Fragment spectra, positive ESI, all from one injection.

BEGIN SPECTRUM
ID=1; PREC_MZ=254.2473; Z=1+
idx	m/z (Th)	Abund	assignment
1	55.0546	2	C4H7+ loss of C12H25NO
2	57.0702	4	C4H9+ loss of C12H23NO
3	83.0853	2	C6H11+ loss of C10H21NO
4	86.0600	12	C4H8NO+ loss of C12H24
5	100.0755	27	C5H10NO+ loss of C11H22
6	109.1005	2	C8H13+ loss of C8H19NO
7	175.1740	2
8	195.1373	2
9	212.2367	7	C14H30N+ loss of C2H2O
10	254.2474	100	precursor
END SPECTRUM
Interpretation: Best ion formula, uncertain: C16H32NO+. (p = 0.88). Elutes at 2.9 min.

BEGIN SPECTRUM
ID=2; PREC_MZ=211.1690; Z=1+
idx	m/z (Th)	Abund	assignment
1	57.0704	51	C4H9+ loss of C9H14O2
2	59.0496	30	C3H7O+ loss of C10H16O
3	85.0283	43	C4H5O2+ loss of C9H18
4	97.0648	100	C6H9O+ loss of C7H14O
5	115.1117	9	C7H15O+ loss of C6H8O
6	137.0955	11	C9H13O+ loss of C4H10O
7	141.0907	11	C8H13O2+ loss of C5H10
8	155.1064	43	C9H15O2+ loss of C4H8
9	193.1590	20	C13H21O+ loss of H2O
10	211.1679	51	precursor
END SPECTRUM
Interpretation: The ion is C13H23O2+. (p = 0.99). Elutes at 3.4 min.

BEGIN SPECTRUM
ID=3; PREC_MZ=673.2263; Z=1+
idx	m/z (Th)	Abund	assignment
1	70.0654	11	C4H8N+
2	86.0966	11	C5H12N+
3	126.0542	7	C6H8NO2+
4	138.0548	100	C7H8NO2+
5	168.0656	45	C8H10NO3+
6	186.0762	13	C8H12NO4+
7	204.0865	17	C8H14NO5+
8	261.3265	7
9	290.0859	12	C11H16NO8+
10	560.3815	8
END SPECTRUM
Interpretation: The ion is C25H41N2O19+. (p = 1.00). Elutes at 2.7 min.
Ranked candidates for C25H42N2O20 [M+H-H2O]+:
- beta-Neup5Gc-(2->6)-Galp-(1->4)-GlcpNAc, CC(=O)NC1C(O)OC(CO)C(OC2OC(COC3(C(=O)O)CC(O)C(NC(=O)CO)C(C(O)C(O)CO)O3)C(O)C(O)C2O)C1O (0.09)
- alpha-Neup5Gc-(2->3)-Galp-(1->4)-GlcNAcp, CC(=O)NC1C(O)OC(CO)C(OC2OC(CO)C(O)C(OC3(C(=O)O)CC(O)C(NC(=O)CO)C(C(O)C(O)CO)O3)C2O)C1O (0.04)
- something else (0.87)

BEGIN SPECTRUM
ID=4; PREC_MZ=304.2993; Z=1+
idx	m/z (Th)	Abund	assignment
1	58.0655	15	C3H8N+
2	90.9768	15
3	91.0541	48	C7H7+
4	212.2376	32	C14H30N+ loss of C7H8
5	241.9336	4
6	304.2995	100	precursor
END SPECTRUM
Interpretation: [M]+ of C21H38N: Benzododecinium, CCCCCCCCCCCC[N+](C)(C)Cc1ccccc1, or an isomer much like it. Class: Benzene and substituted derivatives. (p = 0.94). Elutes at 3.7 min.
Ranked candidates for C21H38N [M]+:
- Benzododecinium, CCCCCCCCCCCC[N+](C)(C)Cc1ccccc1 (0.48)
- something else (0.52)

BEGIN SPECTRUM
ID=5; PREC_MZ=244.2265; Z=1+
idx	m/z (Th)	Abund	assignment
1	74.0602	8	C3H8NO+ loss of C11H22O
2	86.0601	9	C4H8NO+ loss of C10H22O
3	100.0755	17	C5H10NO+ loss of C9H20O
4	226.2163	100	C14H28NO+ loss of H2O
5	227.2202	8
6	244.2267	55	precursor
END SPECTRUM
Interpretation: Likely formula C14H29NO2 ([M+H]+, ion C14H30NO2+). (p = 0.95). Elutes at 2.6 min.

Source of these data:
MS platform: Q Exactive
Run type: blank
Data set: ABX 3D Mouse Plates 22-28
MassIVE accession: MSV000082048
